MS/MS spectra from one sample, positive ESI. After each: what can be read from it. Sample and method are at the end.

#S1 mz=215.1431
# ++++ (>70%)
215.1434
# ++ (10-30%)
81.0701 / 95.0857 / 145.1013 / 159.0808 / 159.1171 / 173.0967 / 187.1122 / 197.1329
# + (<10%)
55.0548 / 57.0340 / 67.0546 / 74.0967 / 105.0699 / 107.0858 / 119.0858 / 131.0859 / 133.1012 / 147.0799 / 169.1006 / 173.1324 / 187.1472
The ion is C15H19O+. Retention 4.3 min.
Fragment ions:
215.1434 precursor
197.1329 C15H17+ (loss of H2O)
187.1122 C13H15O+ (loss of C2H4)
173.1324 C13H17+ (loss of C2H2O)
173.0967 C12H13O+ (loss of C3H6)
169.1006 C13H13+ (loss of C2H6O)
159.1171 C12H15+ (loss of C3H4O)
159.0808 C11H11O+ (loss of C4H8)
147.0799 C10H11O+ (loss of C5H8)
145.1013 C11H13+ (loss of C4H6O)
133.1012 C10H13+ (loss of C5H6O)
131.0859 C10H11+ (loss of C5H8O)
119.0858 C9H11+ (loss of C6H8O)
107.0858 C8H11+
105.0699 C8H9+
95.0857 C7H11+
81.0701 C6H9+
67.0546 C5H7+
57.0340 C3H5O+
55.0548 C4H7+

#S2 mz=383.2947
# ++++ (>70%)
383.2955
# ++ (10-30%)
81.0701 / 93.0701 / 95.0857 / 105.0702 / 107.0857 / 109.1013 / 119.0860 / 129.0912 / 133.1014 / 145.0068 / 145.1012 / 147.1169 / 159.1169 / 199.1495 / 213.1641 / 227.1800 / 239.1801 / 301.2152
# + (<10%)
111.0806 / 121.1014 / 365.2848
The ion is C26H39O2+. Retention 4.3 min.
Fragment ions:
383.2955 precursor
365.2848 C26H37O+ (loss of H2O)
239.1801 C18H23+
227.1800 C17H23+
213.1641 C16H21+
159.1169 C12H15+
147.1169 C11H15+
145.1012 C11H13+
133.1014 C10H13+
129.0912 C7H13O2+
121.1014 C9H13+
119.0860 C9H11+
111.0806 C7H11O+
109.1013 C8H13+
107.0857 C8H11+
105.0702 C8H9+
95.0857 C7H11+
93.0701 C7H9+
81.0701 C6H9+

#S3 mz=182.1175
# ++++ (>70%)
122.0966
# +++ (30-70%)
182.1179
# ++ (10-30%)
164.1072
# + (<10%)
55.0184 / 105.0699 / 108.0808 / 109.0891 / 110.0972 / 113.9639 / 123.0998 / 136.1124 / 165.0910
The ion is C10H16NO2+. Retention 4.1 min.
Fragment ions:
182.1179 precursor
164.1072 C10H14NO+ (loss of H2O)
122.0966 C8H12N+ (loss of C2H4O2)

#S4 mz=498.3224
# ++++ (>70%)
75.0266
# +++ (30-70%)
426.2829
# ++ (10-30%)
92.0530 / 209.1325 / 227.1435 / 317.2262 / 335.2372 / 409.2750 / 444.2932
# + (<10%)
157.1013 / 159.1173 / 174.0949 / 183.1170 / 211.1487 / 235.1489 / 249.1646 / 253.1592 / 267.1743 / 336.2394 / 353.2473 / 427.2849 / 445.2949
Likely formula C27H47NO5S ([M+H]+, ion C27H48NO5S+). Retention 4.2 min.
Possible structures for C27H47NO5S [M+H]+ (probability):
CSCCNC(=O)CCC(C)C1CCC2C3C(O)C(O)C4CC(O)CCC4(C)C3CC(O)C12C (in silico) 0.14
CSCCNC(=O)CCC(C)C1CCC2C3C(O)CC4(O)CC(O)CCC4(C)C3CC(O)C12C (in silico) 0.03
not listed 0.83
Fragment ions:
444.2932 C27H42NO2S+ (loss of 3 H2O)
426.2829 C27H40NOS+ (loss of H8O4)
353.2473 C24H33O2+
335.2372 C24H31O+
317.2262 C24H29+
267.1743 C19H23O+
253.1592 C18H21O+
249.1646 C19H21+
235.1489 C18H19+
227.1435 C16H19O+
211.1487 C16H19+
209.1325 C16H17+
183.1170 C14H15+
174.0949 C8H16NOS+
159.1173 C12H15+
157.1013 C12H13+
92.0530 C3H10NS+
75.0266 C3H7S+

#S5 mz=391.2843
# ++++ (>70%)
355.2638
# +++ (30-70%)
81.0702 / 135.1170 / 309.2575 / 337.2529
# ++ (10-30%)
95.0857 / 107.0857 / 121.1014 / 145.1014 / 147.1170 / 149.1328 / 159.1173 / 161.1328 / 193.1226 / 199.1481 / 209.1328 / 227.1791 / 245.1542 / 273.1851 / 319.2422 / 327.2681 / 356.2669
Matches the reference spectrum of 12-Ketolithocholic acid. Formula C24H38O4, ion [M+H]+, structure C12(C)CCC(O)CC1CCC1C2CC(=O)C2(C)C(C(C)CCC(=O)O)CCC12. Retention 4.4 min.
Fragment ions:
355.2638 C24H35O2+ (loss of 2 H2O)
337.2529 C24H33O+ (loss of 3 H2O)
327.2681 C23H35O+ (loss of CH2O2 + H2O)
319.2422 C24H31+ (loss of H8O4)
309.2575 C23H33+ (loss of CH6O4)
245.1542 C16H21O2+
227.1791 C17H23+
209.1328 C16H17+
199.1481 C15H19+
161.1328 C12H17+
159.1173 C12H15+
149.1328 C11H17+
147.1170 C11H15+
145.1014 C11H13+
135.1170 C10H15+
121.1014 C9H13+
107.0857 C8H11+
95.0857 C7H11+
81.0702 C6H9+

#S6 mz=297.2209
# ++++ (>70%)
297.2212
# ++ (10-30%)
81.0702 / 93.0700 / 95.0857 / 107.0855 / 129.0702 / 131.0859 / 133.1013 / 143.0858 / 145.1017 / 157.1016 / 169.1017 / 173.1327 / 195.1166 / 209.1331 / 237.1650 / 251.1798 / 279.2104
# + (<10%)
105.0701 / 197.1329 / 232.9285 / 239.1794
The ion is C21H29O+. Retention 4.3 min.
Fragment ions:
297.2212 precursor
279.2104 C21H27+ (loss of H2O)
251.1798 C19H23+ (loss of C2H6O)
239.1794 C18H23+ (loss of C3H6O)
237.1650 C18H21+ (loss of C3H8O)
209.1331 C16H17+ (loss of C5H12O)
197.1329 C15H17+
195.1166 C15H15+
173.1327 C13H17+
169.1017 C13H13+
157.1016 C12H13+
145.1017 C11H13+
143.0858 C11H11+
133.1013 C10H13+
131.0859 C10H11+
129.0702 C10H9+
107.0855 C8H11+
105.0701 C8H9+
95.0857 C7H11+
93.0700 C7H9+
81.0702 C6H9+

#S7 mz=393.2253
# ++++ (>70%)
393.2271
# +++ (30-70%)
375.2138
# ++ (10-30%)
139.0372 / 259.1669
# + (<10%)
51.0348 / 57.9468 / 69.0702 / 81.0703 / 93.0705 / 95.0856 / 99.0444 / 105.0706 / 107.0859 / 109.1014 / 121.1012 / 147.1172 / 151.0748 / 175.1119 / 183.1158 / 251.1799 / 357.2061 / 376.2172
Likely formula C20H34O6 ([M+Na]+, ion C20H34NaO6+). Retention 4.2 min.
Possible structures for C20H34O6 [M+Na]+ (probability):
CCCCCC(O)C=CC1C(O)CC2OC(C(O)CCCC(=O)O)CC21 0.06
CCCCCC=CCC(O)C=CC1OC(C(O)CCCC(=O)O)CC1O 0.04
6-keto-PGF1a, CCCCCC(O)C=CC1C(O)CC(O)C1CC(=O)CCCCC(=O)O 0.04
19-hydroxyprostaglandin H1, CC(O)CCCC(O)C=CC1C2CC(OO2)C1CCCCCCC(=O)O 0.04
not listed 0.82
Fragment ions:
393.2271 precursor
375.2138 C20H32NaO5+ (loss of H2O)
259.1669 C15H24NaO2+
251.1799 C19H23+
175.1119 C12H15O+
151.0748 C9H11O2+
147.1172 C11H15+
139.0372 C5H8NaO3+
121.1012 C9H13+
109.1014 C8H13+
107.0859 C8H11+
105.0706 C8H9+
99.0444 C5H7O2+
95.0856 C7H11+
93.0705 C7H9+
81.0703 C6H9+
69.0702 C5H9+

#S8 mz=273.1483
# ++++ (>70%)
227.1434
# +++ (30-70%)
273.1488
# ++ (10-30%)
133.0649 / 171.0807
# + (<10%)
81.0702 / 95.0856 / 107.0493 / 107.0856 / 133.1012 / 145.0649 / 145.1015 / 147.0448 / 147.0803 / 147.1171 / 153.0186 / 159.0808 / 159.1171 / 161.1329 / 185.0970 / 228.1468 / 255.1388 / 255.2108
The ion is C17H21O3+. Retention 4.2 min.
Fragment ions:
273.1488 precursor
255.1388 C17H19O2+ (loss of H2O)
227.1434 C16H19O+ (loss of CH2O2)
185.0970 C13H13O+ (loss of C4H8O2)
171.0807 C12H11O+
159.0808 C11H11O+
147.1171 C11H15+
147.0803 C10H11O+
147.0448 C9H7O2+
145.1015 C11H13+
145.0649 C10H9O+
133.1012 C10H13+
133.0649 C9H9O+
107.0856 C8H11+
107.0493 C7H7O+
95.0856 C7H11+
81.0702 C6H9+

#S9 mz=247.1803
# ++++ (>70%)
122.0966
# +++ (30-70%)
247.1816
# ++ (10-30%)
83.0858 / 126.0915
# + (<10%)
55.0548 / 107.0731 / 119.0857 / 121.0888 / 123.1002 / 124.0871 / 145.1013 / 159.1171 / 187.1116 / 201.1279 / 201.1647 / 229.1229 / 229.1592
The ion is C15H23N2O+. Retention 4.1 min.
Fragment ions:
247.1816 precursor
187.1116 C13H15O+ (loss of C2H8N2)
126.0915 C7H12NO+
122.0966 C8H12N+
83.0858 C6H11+
55.0548 C4H7+

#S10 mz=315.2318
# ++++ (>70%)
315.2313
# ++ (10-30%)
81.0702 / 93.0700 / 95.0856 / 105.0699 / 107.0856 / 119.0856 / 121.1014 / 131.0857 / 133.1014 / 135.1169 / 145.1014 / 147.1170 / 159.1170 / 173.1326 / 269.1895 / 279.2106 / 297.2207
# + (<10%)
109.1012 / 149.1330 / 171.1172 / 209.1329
The ion is C21H31O2+. Retention 4.3 min.
Fragment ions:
315.2313 precursor
297.2207 C21H29O+ (loss of H2O)
279.2106 C21H27+ (loss of 2 H2O)
269.1895 C19H25O+ (loss of C2H6O)
173.1326 C13H17+
171.1172 C13H15+
159.1170 C12H15+
149.1330 C11H17+
147.1170 C11H15+
145.1014 C11H13+
135.1169 C10H15+
133.1014 C10H13+
131.0857 C10H11+
121.1014 C9H13+
119.0856 C9H11+
109.1012 C8H13+
107.0856 C8H11+
105.0699 C8H9+
95.0856 C7H11+
93.0700 C7H9+
81.0702 C6H9+

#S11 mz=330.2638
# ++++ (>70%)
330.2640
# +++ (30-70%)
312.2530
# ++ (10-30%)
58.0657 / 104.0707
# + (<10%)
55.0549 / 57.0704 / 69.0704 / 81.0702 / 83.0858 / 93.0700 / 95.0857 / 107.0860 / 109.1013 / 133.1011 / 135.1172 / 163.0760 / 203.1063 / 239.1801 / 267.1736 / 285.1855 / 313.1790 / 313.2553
The ion is C18H36NO4+. Retention 4.2 min.
Possible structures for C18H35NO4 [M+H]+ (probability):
C[N+](C)(CCCCCCCCCCCCCC(=O)O)CC(=O)[O-] (in silico) 0.12
not listed 0.88
Fragment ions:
330.2640 precursor
312.2530 C18H34NO3+ (loss of H2O)
109.1013 C8H13+
107.0860 C8H11+
104.0707 C4H10NO2+
95.0857 C7H11+
83.0858 C6H11+
81.0702 C6H9+
69.0704 C5H9+
58.0657 C3H8N+

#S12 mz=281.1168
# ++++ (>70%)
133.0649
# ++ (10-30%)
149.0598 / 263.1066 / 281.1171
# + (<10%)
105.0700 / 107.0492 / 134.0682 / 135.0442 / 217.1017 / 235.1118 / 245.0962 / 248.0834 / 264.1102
The ion is C18H17O3+. Retention 4.3 min.
Possible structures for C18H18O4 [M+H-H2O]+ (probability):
Enterolactone, O=C1OCC(Cc2cccc(O)c2)C1Cc1cccc(O)c1 0.30
not listed 0.70
Fragment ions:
281.1171 precursor
263.1066 C18H15O2+ (loss of H2O)
245.0962 C18H13O+ (loss of 2 H2O)
149.0598 C9H9O2+
133.0649 C9H9O+
107.0492 C7H7O+

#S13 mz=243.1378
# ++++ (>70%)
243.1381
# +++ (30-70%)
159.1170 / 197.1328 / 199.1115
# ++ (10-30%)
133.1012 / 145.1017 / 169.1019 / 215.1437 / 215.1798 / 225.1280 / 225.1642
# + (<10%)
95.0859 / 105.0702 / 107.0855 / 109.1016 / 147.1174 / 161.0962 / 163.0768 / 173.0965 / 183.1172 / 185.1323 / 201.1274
The ion is C16H19O2+. Retention 4.1 min.
Fragment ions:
243.1381 precursor
225.1280 C16H17O+ (loss of H2O)
215.1437 C15H19O+ (loss of CO)
201.1274 C14H17O+ (loss of C2H2O)
199.1115 C14H15O+ (loss of C2H4O)
197.1328 C15H17+ (loss of CH2O2)
185.1323 C14H17+ (loss of C2H2O2)
183.1172 C14H15+ (loss of C2H4O2)
173.0965 C12H13O+ (loss of C4H6O)
169.1019 C13H13+ (loss of C3H6O2)
161.0962 C11H13O+ (loss of C5H6O)
159.1170 C12H15+ (loss of C4H4O2)
147.1174 C11H15+ (loss of C5H4O2)
145.1017 C11H13+ (loss of C5H6O2)
133.1012 C10H13+
109.1016 C8H13+
107.0855 C8H11+
105.0702 C8H9+
95.0859 C7H11+

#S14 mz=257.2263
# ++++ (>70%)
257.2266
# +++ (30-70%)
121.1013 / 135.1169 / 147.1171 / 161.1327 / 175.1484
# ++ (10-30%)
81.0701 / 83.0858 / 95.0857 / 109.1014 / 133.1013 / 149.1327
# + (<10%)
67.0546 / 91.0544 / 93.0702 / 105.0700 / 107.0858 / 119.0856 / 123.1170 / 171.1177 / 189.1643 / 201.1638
The ion is C19H29+. Retention 4.3 min.
Possible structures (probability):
Androstane-3,17-diol, CC12CCC3C(CCC4CC(O)CCC43C)C1CCC2O as [M+H-2H2O]+ 0.08
CC12CCCC1C1CC=C3CC(O)CCC3(C)C1CC2 as [M+H-H2O]+ 0.08
CC12CCCC=C1CCC1C2CCC2(C)C(O)CCC12 as [M+H-H2O]+ 0.08
not listed 0.76
Fragment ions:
257.2266 precursor
201.1638 C15H21+ (loss of C4H8)
189.1643 C14H21+ (loss of C5H8)
175.1484 C13H19+ (loss of C6H10)
171.1177 C13H15+ (loss of C6H14)
161.1327 C12H17+ (loss of C7H12)
149.1327 C11H17+
147.1171 C11H15+
135.1169 C10H15+
133.1013 C10H13+
123.1170 C9H15+
121.1013 C9H13+
119.0856 C9H11+
109.1014 C8H13+
107.0858 C8H11+
105.0700 C8H9+
95.0857 C7H11+
93.0702 C7H9+
91.0544 C7H7+
83.0858 C6H11+
81.0701 C6H9+
67.0546 C5H7+

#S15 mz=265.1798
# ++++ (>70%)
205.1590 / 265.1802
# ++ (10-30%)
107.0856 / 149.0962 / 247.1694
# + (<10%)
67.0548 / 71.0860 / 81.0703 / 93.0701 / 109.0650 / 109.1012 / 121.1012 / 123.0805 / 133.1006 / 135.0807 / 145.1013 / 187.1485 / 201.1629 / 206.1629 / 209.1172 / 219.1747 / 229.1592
Level 3: related to the [M+H-H2O]+ ion of Dihydrojasmonic Acid, CCCCCC1C(=O)CCC1CC(=O)O, with +C4H6O (+70.0419 Da). 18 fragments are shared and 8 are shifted. That gives C16H25O3+. The formula is firmer than the structure. Retention 4.2 min.
Fragment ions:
265.1802 precursor
247.1694 C16H23O2+ (loss of H2O)
229.1592 C16H21O+ (loss of 2 H2O)
219.1747 C15H23O+ (loss of CH2O2)
209.1172 C12H17O3+ (loss of C4H8)
205.1590 C14H21O+ (loss of C2H4O2)
149.0962 C10H13O+
135.0807 C9H11O+
133.1006 C10H13+
123.0805 C8H11O+
121.1012 C9H13+
109.1012 C8H13+
109.0650 C7H9O+
107.0856 C8H11+
93.0701 C7H9+
81.0703 C6H9+
71.0860 C5H11+
67.0548 C5H7+

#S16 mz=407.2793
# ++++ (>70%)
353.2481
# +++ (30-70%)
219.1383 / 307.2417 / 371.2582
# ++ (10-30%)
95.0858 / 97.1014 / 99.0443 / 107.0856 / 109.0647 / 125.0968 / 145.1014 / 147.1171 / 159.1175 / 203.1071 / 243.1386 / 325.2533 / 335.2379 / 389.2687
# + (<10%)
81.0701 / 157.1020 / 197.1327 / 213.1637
Tentative: 3-alpha-7-beta-12-keto (C24H38O5, [M+H]+), CC(CCC(=O)O)C1CCC2C3C(O)CC4CC(O)CCC4(C)C3CC(=O)C12C, or a close isomer. Retention 4.1 min.
Fragment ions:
389.2687 C24H37O4+ (loss of H2O)
371.2582 C24H35O3+ (loss of 2 H2O)
353.2481 C24H33O2+ (loss of 3 H2O)
335.2379 C24H31O+ (loss of H8O4)
325.2533 C23H33O+ (loss of CH6O4)
307.2417 C23H31+
213.1637 C16H21+
197.1327 C15H17+
159.1175 C12H15+
157.1020 C12H13+
147.1171 C11H15+
145.1014 C11H13+
107.0856 C8H11+
95.0858 C7H11+
81.0701 C6H9+

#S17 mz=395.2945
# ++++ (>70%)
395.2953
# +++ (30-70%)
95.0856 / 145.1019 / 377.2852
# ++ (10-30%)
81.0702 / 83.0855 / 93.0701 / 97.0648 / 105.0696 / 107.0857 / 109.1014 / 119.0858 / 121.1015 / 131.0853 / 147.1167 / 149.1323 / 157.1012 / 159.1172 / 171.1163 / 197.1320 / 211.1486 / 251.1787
The ion is C27H39O2+. Likely class: Steroids and steroid derivatives. Retention 4.1 min.
Fragment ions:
395.2953 precursor
377.2852 C27H37O+ (loss of H2O)
251.1787 C19H23+
211.1486 C16H19+
197.1320 C15H17+
171.1163 C13H15+
159.1172 C12H15+
157.1012 C12H13+
149.1323 C11H17+
147.1167 C11H15+
145.1019 C11H13+
131.0853 C10H11+
121.1015 C9H13+
119.0858 C9H11+
109.1014 C8H13+
107.0857 C8H11+
105.0696 C8H9+
97.0648 C6H9O+
95.0856 C7H11+
93.0701 C7H9+
83.0855 C6H11+
81.0702 C6H9+

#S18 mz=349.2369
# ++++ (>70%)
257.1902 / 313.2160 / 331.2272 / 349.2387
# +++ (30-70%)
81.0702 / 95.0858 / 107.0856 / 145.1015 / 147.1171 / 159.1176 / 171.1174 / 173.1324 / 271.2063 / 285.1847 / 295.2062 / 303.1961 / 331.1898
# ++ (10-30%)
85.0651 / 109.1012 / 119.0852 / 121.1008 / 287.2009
Likely formula C21H32O4 ([M+H]+, ion C21H33O4+). Retention 4.3 min.
Possible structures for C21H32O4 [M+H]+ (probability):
CC(=O)C1(O)CCC2C3CCC4CC(O)CCC4(C)C3C(=O)CC21C 0.18
Alfadolone, CC12CC(=O)C3C(CCC4CC(O)CCC43C)C1CCC2C(=O)CO 0.15
CC(=O)C1CCC2(O)C1(C)CCC1C34CCC(O)CC3CCC12OC4 0.08
CC(=O)C1CCC2C3CC(=O)C4CC(O)C(O)CC4(C)C3CCC12C 0.07
CC(=O)C1(O)CCC2C3CC(=O)C4CC(O)CCC4(C)C3CCC21C 0.05
not listed 0.47
Fragment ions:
349.2387 precursor
331.2272 C21H31O3+ (loss of H2O)
313.2160 C21H29O2+ (loss of 2 H2O)
303.1961 C19H27O3+ (loss of C2H6O)
295.2062 C21H27O+ (loss of 3 H2O)
287.2009 C19H27O2+ (loss of C2H6O2)
285.1847 C19H25O2+ (loss of C2H8O2)
271.2063 C19H27O+ (loss of C2H6O3)
257.1902 C18H25O+ (loss of C3H8O3)
173.1324 C13H17+
171.1174 C13H15+
159.1176 C12H15+
147.1171 C11H15+
145.1015 C11H13+
121.1008 C9H13+
119.0852 C9H11+
109.1012 C8H13+
107.0856 C8H11+
95.0858 C7H11+
85.0651 C5H9O+
81.0702 C6H9+

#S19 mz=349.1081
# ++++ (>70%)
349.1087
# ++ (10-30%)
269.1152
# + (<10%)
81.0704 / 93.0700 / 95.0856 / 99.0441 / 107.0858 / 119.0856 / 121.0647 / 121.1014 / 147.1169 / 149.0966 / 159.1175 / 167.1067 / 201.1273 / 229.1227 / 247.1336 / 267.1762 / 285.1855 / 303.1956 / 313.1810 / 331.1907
Likely formula C16H22O5S ([M+Na]+, ion C16H22NaO5S+). Retention 4.2 min.
Fragment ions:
349.1087 precursor
269.1152 C15H18NaO3+ (loss of CH4O2S)
247.1336 C15H19O3+
201.1273 C14H17O+
167.1067 C10H15O2+
159.1175 C12H15+
149.0966 C10H13O+
147.1169 C11H15+
121.1014 C9H13+
121.0647 C8H9O+
119.0856 C9H11+
107.0858 C8H11+
99.0441 C5H7O2+
95.0856 C7H11+
93.0700 C7H9+
81.0704 C6H9+

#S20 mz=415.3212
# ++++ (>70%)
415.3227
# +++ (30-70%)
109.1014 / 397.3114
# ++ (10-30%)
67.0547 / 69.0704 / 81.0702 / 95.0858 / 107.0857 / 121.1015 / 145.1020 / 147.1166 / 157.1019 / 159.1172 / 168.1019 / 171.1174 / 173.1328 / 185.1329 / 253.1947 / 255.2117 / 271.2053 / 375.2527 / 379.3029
Level 3: related to the [M+H-H2O]+ ion of cholestan-6-oxo-3,5-diol (LMST01010126), CC(C)CCCC(C)C1CCC2C3CC(=O)C4(O)CC(O)CCC4(C)C3CCC12C, with +O -H2 (+13.9793 Da). 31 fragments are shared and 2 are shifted. That gives C27H43O3+. The link is tentative. Retention 4.1 min.
Fragment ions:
415.3227 precursor
397.3114 C27H41O2+ (loss of H2O)
253.1947 C19H25+
185.1329 C14H17+
173.1328 C13H17+
171.1174 C13H15+
159.1172 C12H15+
157.1019 C12H13+
147.1166 C11H15+
145.1020 C11H13+
121.1015 C9H13+
109.1014 C8H13+
107.0857 C8H11+
95.0858 C7H11+
81.0702 C6H9+
69.0704 C5H9+
67.0547 C5H7+

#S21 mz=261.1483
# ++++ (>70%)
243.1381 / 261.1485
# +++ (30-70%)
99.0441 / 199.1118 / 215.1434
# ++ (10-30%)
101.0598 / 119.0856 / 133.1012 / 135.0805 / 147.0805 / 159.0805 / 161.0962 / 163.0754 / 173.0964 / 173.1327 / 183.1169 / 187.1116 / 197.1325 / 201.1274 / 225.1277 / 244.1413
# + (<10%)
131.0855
The ion is C16H21O3+. Retention 4.3 min.
Fragment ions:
261.1485 precursor
243.1381 C16H19O2+ (loss of H2O)
225.1277 C16H17O+ (loss of 2 H2O)
215.1434 C15H19O+ (loss of CH2O2)
201.1274 C14H17O+ (loss of C2H4O2)
199.1118 C14H15O+ (loss of C2H6O2)
197.1325 C15H17+ (loss of CH2O2 + H2O)
187.1116 C13H15O+ (loss of C3H6O2)
183.1169 C14H15+ (loss of C2H6O3)
173.1327 C13H17+ (loss of C3H4O3)
173.0964 C12H13O+ (loss of C4H8O2)
163.0754 C10H11O2+ (loss of C6H10O)
161.0962 C11H13O+
159.0805 C11H11O+
147.0805 C10H11O+
135.0805 C9H11O+
133.1012 C10H13+
131.0855 C10H11+
119.0856 C9H11+
101.0598 C5H9O2+
99.0441 C5H7O2+

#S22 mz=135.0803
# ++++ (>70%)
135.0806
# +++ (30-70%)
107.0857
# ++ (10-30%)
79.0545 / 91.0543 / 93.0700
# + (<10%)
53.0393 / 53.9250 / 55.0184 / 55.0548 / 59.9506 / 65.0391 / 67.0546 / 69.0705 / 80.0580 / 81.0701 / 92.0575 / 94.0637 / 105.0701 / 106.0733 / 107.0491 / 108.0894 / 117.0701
The ion is C9H11O+. Retention 4.3 min.
Fragment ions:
135.0806 precursor
107.0857 C8H11+ (loss of CO)
107.0491 C7H7O+ (loss of C2H4)
105.0701 C8H9+ (loss of CH2O)
93.0700 C7H9+ (loss of C2H2O)
91.0543 C7H7+ (loss of C2H4O)
81.0701 C6H9+ (loss of C3H2O)
79.0545 C6H7+ (loss of C3H4O)
67.0546 C5H7+ (loss of C4H4O)
55.0548 C4H7+ (loss of C5H4O)

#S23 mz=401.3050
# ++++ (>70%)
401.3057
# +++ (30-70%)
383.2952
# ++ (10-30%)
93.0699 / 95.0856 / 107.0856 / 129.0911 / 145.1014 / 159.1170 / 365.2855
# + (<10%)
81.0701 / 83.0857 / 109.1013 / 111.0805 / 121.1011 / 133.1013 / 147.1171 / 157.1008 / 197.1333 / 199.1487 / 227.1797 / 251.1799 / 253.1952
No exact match. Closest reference: cholic acid, CC(CCC(=O)O)C1CCC2C3C(O)CC4CC(O)CCC4(C)C3CC(O)C12C ([M+H-2H2O]+ 373.2737), shifted by +28.0313 (+C2H4). (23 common, 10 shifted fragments) Ion formula C26H41O3+. The scaffold is a hypothesis. Retention 4.3 min.
Fragment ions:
401.3057 precursor
383.2952 C26H39O2+ (loss of H2O)
365.2855 C26H37O+ (loss of 2 H2O)
253.1952 C19H25+
227.1797 C17H23+
199.1487 C15H19+
197.1333 C15H17+
159.1170 C12H15+
157.1008 C12H13+
147.1171 C11H15+
145.1014 C11H13+
133.1013 C10H13+
129.0911 C7H13O2+
121.1011 C9H13+
109.1013 C8H13+
107.0856 C8H11+
95.0856 C7H11+
93.0699 C7H9+
83.0857 C6H11+
81.0701 C6H9+

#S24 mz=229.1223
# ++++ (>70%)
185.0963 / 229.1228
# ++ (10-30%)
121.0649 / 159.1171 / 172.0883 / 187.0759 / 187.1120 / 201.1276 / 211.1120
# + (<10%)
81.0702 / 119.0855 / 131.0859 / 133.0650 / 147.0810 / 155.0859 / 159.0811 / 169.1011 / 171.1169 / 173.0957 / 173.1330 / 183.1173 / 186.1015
The ion is C15H17O2+. Retention 4.1 min.
Fragment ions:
229.1228 precursor
211.1120 C15H15O+ (loss of H2O)
201.1276 C14H17O+ (loss of CO)
187.1120 C13H15O+ (loss of C2H2O)
187.0759 C12H11O2+ (loss of C3H6)
185.0963 C13H13O+ (loss of C2H4O)
183.1173 C14H15+ (loss of CH2O2)
173.0957 C12H13O+ (loss of C3H4O)
172.0883 C12H12O+•
169.1011 C13H13+ (loss of C2H4O2)
159.1171 C12H15+ (loss of C3H2O2)
159.0811 C11H11O+ (loss of C4H6O)
155.0859 C12H11+ (loss of C3H6O2)
147.0810 C10H11O+ (loss of C5H6O)
133.0650 C9H9O+ (loss of C6H8O)
131.0859 C10H11+ (loss of C5H6O2)
121.0649 C8H9O+
81.0702 C6H9+

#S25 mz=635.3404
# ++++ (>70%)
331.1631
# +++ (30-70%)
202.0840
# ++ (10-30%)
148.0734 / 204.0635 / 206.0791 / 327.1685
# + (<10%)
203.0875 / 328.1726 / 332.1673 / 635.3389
Unassigned. Retention 4.3 min.

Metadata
Sample origin: Rattus norvegicus
MS platform: Q Exactive
Preparation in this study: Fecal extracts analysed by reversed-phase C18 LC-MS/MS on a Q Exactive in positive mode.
Setting: normal light-dark cycle
Treatment: prebiotic diet
Material: feces
Title: ONR Primary - Rat - fecal
Tags: ONR, Stool, metabolomics, sleep, GNPS
Accession: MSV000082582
